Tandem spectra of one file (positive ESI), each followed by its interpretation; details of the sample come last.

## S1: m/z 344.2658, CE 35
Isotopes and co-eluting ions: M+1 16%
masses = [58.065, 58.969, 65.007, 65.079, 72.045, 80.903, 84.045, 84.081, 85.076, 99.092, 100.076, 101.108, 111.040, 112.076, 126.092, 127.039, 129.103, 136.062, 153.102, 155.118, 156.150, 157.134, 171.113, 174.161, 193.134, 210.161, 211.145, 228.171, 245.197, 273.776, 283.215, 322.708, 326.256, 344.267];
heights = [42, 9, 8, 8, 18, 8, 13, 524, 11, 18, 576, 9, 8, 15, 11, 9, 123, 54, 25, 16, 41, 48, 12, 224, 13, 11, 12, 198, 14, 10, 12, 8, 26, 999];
label = ["C3H8N+", "", "", "", "", "", "", "C5H10N+", "", "", "C5H10NO+", "", "", "", "", "", "C6H13N2O+", "C5H6N5+", "C8H13N2O+", "", "C8H18N3+", "C8H17N2O+", "", "C8H20N3O+", "", "", "", "C11H22N3O2+", "", "", "", "", "C16H32N5O2+ loss of H2O", "C16H34N5O3+ precursor"]
Annotation?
Level 4: C16H33N5O3 | [M+H]+. It comes off at 0.9 min.

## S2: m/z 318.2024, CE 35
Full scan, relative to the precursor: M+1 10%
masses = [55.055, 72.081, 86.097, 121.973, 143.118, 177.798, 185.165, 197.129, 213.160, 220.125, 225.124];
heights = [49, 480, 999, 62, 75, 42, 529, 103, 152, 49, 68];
label = ["C4H7+", "C4H10N+", "C5H12N+", "", "C7H15N2O+", "", "C10H21N2O+", "C10H17N2O2+", "C11H21N2O2+", "", "C11H17N2O3+ loss of C3H11NO2"]
Best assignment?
C14H28N3O5+; most likely C14H27N3O5 as [M+H]+. No structure assigned. Class: Polypeptides. It comes off at 4.6 min.
Structure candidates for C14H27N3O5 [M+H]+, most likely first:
  Val-Ile-Ser, CCC(C)C(NC(=O)C(N)C(C)C)C(=O)NC(CO)C(=O)O, p=13%
  Val-Leu-Ser, CC(C)CC(NC(=O)C(N)C(C)C)C(=O)NC(CO)C(=O)O, p=6%
  Ile-Val-Ser, CCC(C)C(N)C(=O)NC(C(=O)NC(CO)C(=O)O)C(C)C, p=6%
  Leu-Val-Ser, CC(C)CC(N)C(=O)NC(C(=O)NC(CO)C(=O)O)C(C)C, p=3%
  none of these, p=72%

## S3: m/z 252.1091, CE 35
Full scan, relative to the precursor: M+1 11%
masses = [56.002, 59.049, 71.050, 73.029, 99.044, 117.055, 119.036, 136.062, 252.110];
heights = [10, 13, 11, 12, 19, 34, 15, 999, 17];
label = ["", "", "C4H7O+", "C3H5O2+", "C5H7O2+", "C5H9O3+", "C5H3N4+", "C5H6N5+", "C10H14N5O3+ precursor"]
Identity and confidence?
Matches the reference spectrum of Deoxyadenosine. Formula C10H13N5O3, ion [M+H]+, structure Nc1ncnc2c1ncn2C1CC(O)C(CO)O1. The spectrum does not separate it from 5'-deoxyadenosine (CC1OC(n2cnc3c(N)ncnc32)C(O)C1O). (Purine nucleosides). It comes off at 3.9 min.

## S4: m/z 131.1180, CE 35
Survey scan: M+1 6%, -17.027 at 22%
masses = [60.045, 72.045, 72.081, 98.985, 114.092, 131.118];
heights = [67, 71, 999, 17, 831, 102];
label = ["C2H6NO+ loss of C4H9N", "C3H6NO+ loss of C3H9N", "C4H10N+ loss of C2H5NO", "", "C6H12NO+ loss of NH3", "C6H15N2O+ precursor"]
Which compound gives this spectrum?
Ion formula C6H15N2O+; adduct and structure open. Class: Carboximidic acids and derivatives. It comes off at 0.8 min.

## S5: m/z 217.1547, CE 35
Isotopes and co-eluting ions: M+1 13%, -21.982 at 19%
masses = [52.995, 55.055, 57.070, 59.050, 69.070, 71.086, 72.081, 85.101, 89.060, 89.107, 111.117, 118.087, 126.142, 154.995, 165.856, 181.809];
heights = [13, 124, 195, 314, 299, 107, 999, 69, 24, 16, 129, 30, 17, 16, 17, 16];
label = ["", "C4H7+", "C4H9+", "C3H7O+", "C5H9+", "C5H11+", "C4H10N+", "C6H13+", "", "", "C8H15+", "", "", "", "", ""]
Best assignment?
Ion formula C10H21N2O3+; adduct and structure open. Class: Carboxylic acids and derivatives. It comes off at 4.3 min.

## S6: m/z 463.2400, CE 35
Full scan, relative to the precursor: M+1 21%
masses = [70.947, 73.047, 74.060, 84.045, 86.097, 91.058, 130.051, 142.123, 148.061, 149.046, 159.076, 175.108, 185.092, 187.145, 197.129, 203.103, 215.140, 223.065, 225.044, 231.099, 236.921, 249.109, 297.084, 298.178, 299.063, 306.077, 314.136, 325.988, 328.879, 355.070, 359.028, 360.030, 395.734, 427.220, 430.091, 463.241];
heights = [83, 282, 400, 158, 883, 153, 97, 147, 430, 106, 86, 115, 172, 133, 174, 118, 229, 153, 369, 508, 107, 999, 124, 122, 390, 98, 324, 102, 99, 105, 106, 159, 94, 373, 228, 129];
label = ["", "", "C3H8NO+", "C4H6NO+", "C5H12N+", "", "C5H8NO3+", "C8H16NO+", "C5H10NO4+", "", "C6H11N2O3+", "C7H15N2O3+", "C8H13N2O3+", "C9H19N2O2+", "C10H17N2O2+", "C8H15N2O4+", "C10H19N2O3+", "C14H9NO2+•", "C13H7NO3+•", "C9H15N2O5+", "", "C9H17N2O6+", "", "C14H24N3O4+", "", "", "C13H20N3O6+", "", "", "", "", "", "", "C19H31N4O7+ loss of 2 H2O", "", "C19H35N4O9+ precursor"]
Best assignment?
C19H35N4O9+; most likely C19H34N4O9 as [M+H]+. No structure assigned. It comes off at 4.6 min.

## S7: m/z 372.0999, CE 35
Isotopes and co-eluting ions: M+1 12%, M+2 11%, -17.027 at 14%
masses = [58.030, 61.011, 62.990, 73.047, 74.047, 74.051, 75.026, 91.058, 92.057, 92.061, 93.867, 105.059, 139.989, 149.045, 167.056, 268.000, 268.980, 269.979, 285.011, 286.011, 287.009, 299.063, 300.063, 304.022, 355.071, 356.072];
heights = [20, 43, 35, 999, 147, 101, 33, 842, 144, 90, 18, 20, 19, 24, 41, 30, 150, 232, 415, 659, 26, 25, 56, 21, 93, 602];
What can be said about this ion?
Unassigned. It comes off at 1.1 min.

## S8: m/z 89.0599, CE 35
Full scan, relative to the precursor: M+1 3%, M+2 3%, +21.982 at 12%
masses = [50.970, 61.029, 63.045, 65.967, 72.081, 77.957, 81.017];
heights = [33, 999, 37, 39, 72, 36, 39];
label = ["", "C2H5O2+ loss of C2H4", "", "", "", "", ""]
What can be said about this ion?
Ion formula C4H9O2+; adduct and structure open. It comes off at 2.0 min.
Structure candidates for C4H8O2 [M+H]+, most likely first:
  Ethyl acetate, CCOC(C)=O, p=14%
  none of these, p=86%

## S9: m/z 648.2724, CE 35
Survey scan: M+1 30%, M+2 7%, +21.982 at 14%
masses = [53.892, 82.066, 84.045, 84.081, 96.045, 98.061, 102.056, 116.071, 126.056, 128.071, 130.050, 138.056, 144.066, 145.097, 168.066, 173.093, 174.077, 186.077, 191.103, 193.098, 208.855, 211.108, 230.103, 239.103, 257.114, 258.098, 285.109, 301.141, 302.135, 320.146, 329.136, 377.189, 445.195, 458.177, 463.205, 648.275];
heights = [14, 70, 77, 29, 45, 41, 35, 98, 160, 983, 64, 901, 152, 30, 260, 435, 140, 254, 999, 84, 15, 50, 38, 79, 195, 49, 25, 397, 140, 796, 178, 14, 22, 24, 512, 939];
label = ["", "C5H8N+", "C4H6NO+", "", "C5H6NO+", "C5H8NO+", "", "C5H10NO2+", "C6H8NO2+", "C6H10NO2+", "C5H8NO3+", "C7H8NO2+", "C6H10NO3+", "", "C8H10NO3+", "C7H13N2O3+", "C7H12NO4+", "C8H12NO4+", "C7H15N2O4+", "C10H13N2O2+", "", "C10H15N2O3+", "", "C11H15N2O4+", "C11H17N2O5+", "C11H16NO6+", "", "C13H21N2O6+", "C12H20N3O6+", "C12H22N3O7+", "C14H21N2O7+", "", "", "", "", "C26H42N5O14+ precursor"]
Identity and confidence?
C26H42N5O14+; most likely C26H41N5O14 as [M+H]+. No structure assigned. It comes off at 4.7 min.
Structure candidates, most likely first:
  CC(=O)NC1C2OCC(O2)C(O)C1OC(C)C(=O)NC(C)C(=O)NC(CCC(=O)NC(CCCC(N)C(=O)O)C(=O)O)C(=O)O as [M+H]+, p=21%
  CC(=O)NC1C(O)OC(CO)C(O)C1OC(C)C(=O)NC(C)C(=O)NC(CCC(=O)NC(CCCC(N)C(=O)O)C(=O)O)C(=O)O as [M+H-H2O]+, p=13%
  none of these, p=66%

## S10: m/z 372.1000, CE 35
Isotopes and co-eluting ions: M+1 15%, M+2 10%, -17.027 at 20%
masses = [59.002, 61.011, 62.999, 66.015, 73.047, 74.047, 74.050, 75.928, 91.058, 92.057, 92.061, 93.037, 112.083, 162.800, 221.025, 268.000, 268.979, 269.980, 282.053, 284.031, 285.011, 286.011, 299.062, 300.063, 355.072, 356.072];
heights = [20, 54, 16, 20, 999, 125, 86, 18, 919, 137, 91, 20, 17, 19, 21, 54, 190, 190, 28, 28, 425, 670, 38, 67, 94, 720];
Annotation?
Unassigned. It comes off at 0.9 min.

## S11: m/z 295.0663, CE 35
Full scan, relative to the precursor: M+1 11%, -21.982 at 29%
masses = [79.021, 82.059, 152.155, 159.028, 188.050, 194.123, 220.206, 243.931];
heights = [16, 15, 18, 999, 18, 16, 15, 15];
label = ["", "", "", "C5H4N4NaO+", "", "", "", ""]
What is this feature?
Ion formula C10H8N8NaO2+; adduct and structure open. Another ion of the same compound would help confirm this. It comes off at 1.8 min.

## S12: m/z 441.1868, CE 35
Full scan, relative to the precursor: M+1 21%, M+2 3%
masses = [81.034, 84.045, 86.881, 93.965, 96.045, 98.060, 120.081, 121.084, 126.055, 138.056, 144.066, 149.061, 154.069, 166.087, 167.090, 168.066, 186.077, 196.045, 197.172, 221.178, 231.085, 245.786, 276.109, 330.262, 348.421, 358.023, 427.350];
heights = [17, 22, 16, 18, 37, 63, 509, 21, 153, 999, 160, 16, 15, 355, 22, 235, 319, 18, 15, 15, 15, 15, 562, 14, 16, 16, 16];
label = ["", "", "", "", "", "C5H8NO+", "C8H10N+", "", "C6H8NO2+", "C7H8NO2+", "C6H10NO3+", "", "", "C9H12NO2+", "", "C8H10NO3+", "C8H12NO4+", "", "", "", "", "", "C11H18NO7+", "", "", "", ""]
Best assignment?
C20H29N2O9+; most likely C20H28N2O9 as [M+H]+. No structure assigned. It comes off at 4.5 min.

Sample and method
Species: Vibrio cholerae
MS platform: Thermo Fusion Orbitrap
Sample: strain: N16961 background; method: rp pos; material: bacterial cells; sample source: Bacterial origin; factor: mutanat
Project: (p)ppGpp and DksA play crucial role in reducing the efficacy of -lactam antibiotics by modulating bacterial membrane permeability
